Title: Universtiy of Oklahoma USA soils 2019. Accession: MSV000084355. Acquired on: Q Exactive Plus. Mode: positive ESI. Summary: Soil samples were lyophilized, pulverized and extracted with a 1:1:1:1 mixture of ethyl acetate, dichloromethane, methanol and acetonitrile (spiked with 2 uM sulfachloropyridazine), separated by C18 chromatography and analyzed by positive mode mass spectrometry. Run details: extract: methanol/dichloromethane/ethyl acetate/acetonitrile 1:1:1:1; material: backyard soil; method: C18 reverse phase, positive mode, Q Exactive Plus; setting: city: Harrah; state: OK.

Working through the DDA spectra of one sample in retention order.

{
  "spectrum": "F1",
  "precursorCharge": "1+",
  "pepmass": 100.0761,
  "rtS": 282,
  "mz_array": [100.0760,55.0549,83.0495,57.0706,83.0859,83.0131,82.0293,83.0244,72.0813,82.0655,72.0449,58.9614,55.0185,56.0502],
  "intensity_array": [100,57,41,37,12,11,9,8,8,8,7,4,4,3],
  "ion": ["C5H10NO+ precursor","C4H7+ loss of CH3NO","C5H7O+ loss of NH3","C4H9+ loss of HNCO","","","","","C4H10N+ loss of CO","C5H8N+ loss of H2O","C3H6NO+ loss of C2H4","","C3H3O+ loss of C2H7N","C3H6N+ loss of C2H4O"]
}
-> Composition C5H10NO+; not identified further. (p = 1.00)

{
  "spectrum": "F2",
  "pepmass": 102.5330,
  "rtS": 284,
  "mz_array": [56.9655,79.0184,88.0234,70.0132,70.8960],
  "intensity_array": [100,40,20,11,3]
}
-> Not annotated.

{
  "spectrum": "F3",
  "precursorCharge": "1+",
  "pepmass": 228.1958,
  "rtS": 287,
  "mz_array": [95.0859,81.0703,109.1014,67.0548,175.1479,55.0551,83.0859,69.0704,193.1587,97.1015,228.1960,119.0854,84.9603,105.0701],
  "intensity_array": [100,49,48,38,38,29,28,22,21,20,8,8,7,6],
  "ion": ["C7H11+","C6H9+","C8H13+","C5H7+","C13H19+ loss of 2 H2O + NH3","C4H7+","C6H11+","C5H9+","C13H21O+ loss of H2O + NH3","C7H13+","C13H26NO2+ precursor","C9H11+","","C8H9+"]
}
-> Composition C13H26NO2+; not identified further. (p = 1.00)

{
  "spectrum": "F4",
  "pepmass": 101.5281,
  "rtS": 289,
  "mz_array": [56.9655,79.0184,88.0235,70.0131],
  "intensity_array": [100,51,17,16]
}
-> Unknown.

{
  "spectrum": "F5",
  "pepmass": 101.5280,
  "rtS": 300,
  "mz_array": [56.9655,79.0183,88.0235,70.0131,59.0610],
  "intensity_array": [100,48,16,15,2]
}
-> No annotation.

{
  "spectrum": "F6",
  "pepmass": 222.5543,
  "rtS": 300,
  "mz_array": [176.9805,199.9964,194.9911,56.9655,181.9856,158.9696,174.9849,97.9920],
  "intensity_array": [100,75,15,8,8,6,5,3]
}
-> Unknown.

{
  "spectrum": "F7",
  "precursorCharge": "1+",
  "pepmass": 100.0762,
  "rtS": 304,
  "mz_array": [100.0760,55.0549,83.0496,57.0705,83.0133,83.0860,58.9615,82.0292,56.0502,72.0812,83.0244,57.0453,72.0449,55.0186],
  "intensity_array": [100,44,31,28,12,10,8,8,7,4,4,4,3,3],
  "ion": ["C5H10NO+ precursor","C4H7+ loss of CH3NO","C5H7O+ loss of NH3","C4H9+ loss of HNCO","","","","","C3H6N+ loss of C2H4O","C4H10N+ loss of CO","","","C3H6NO+ loss of C2H4","C3H3O+ loss of C2H7N"]
}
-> Likely formula C5H9NO ([M+H]+, ion C5H10NO+). (p = 0.72)

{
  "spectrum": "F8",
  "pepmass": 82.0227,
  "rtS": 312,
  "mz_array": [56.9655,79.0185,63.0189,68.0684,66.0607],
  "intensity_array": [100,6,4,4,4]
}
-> Unknown.
